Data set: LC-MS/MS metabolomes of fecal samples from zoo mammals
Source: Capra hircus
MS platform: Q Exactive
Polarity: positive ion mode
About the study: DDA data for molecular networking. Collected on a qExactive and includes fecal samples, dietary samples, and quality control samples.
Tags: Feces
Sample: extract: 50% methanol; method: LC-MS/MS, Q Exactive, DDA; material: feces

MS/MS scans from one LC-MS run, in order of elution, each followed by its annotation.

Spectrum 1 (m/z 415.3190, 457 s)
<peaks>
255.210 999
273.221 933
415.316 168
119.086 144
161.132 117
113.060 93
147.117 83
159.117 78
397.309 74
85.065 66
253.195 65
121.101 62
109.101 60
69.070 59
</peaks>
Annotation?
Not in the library, but it fragments like Tigogenin (CC1CCC2(OC1)OC1CC3C4CCC5CC(O)CCC5(C)C4CCC3(C)C1C2C) offset by -2.0157 = -H2. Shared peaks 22, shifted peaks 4. That gives C27H42O3 ([M+H]+). Suggests two fewer hydrogens (one more ring or double bond). Treat the relationship as a lead only.
Peaks:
  69.070 C5H9+
  109.101 C8H13+
  119.086 C9H11+
  121.101 C9H13+
  147.117 C11H15+
  159.117 C12H15+
  161.132 C12H17+
  253.195 C19H25+
  255.210 C19H27+
  273.221 C19H29O+
  415.316 C27H43O3+ precursor

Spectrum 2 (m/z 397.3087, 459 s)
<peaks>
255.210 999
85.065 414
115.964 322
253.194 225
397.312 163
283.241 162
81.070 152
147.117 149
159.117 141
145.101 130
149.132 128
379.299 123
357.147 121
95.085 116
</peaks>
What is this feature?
Composition C27H41O2+; not identified further. (p = 0.99).
Peaks:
  81.070 C6H9+
  85.065 C5H9O+
  95.085 C7H11+
  145.101 C11H13+
  147.117 C11H15+
  149.132 C11H17+
  159.117 C12H15+
  255.210 C19H27+
  283.241 C21H31+
  379.299 C27H39O+ (loss of H2O)
  397.312 C27H41O2+ precursor

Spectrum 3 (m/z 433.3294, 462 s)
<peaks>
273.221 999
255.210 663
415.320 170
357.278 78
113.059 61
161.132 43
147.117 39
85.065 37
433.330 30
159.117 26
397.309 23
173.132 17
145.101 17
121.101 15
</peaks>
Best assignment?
Composition C27H45O4+; not identified further. (p = 1.00).
Peaks:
  113.059 C6H9O2+
  161.132 C12H17+
  255.210 C19H27+
  273.221 C19H29O+
  357.278 C24H37O2+ (loss of C3H8O2)
  415.320 C27H43O3+ (loss of H2O)
  433.330 C27H45O4+ precursor

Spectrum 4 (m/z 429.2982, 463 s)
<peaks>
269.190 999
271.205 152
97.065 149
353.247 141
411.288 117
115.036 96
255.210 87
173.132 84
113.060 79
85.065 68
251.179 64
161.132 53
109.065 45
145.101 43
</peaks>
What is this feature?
Composition C27H41O4+; not identified further. (p = 1.00).
Peaks:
  85.065 C5H9O+
  97.065 C6H9O+
  109.065 C7H9O+
  113.060 C6H9O2+
  145.101 C11H13+
  161.132 C12H17+
  173.132 C13H17+
  251.179 C19H23+
  255.210 C19H27+
  269.190 C19H25O+
  271.205 C19H27O+
  353.247 C24H33O2+ (loss of C3H8O2)
  411.288 C27H39O3+ (loss of H2O)

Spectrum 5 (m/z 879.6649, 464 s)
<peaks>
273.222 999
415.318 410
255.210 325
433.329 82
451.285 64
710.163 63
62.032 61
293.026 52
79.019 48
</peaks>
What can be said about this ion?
Unknown.
